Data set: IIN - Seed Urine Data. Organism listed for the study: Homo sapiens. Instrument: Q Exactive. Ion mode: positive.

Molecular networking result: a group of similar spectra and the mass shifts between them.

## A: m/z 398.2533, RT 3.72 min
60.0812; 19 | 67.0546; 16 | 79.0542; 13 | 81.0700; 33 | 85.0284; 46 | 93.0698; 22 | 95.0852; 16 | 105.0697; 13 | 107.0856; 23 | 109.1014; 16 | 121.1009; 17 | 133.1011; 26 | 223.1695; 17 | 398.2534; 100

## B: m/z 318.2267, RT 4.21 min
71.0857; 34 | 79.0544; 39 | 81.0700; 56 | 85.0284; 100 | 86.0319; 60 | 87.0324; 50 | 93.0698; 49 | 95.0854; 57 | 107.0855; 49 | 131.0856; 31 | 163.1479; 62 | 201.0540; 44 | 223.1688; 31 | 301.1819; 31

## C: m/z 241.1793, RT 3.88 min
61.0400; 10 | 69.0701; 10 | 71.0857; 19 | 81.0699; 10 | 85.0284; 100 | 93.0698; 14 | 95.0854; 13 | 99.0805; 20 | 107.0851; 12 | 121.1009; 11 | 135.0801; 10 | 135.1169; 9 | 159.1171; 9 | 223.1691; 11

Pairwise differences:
A vs B: delta m/z 80.0266, +C5H4O
A vs C: delta m/z 157.0740, +C7H11NO3

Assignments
A: Level 3: CAR 14:3;O2 | C21H35NO6 | [M+H]+. Only the carbons, unsaturation and extra oxygens of the chain are known.
B: Level 3: CAR 9:0;O | C16H31NO5 | [M+H]+. The places of the oxygens and of any double bond are not determined.
C: The ion is C14H25O3+.
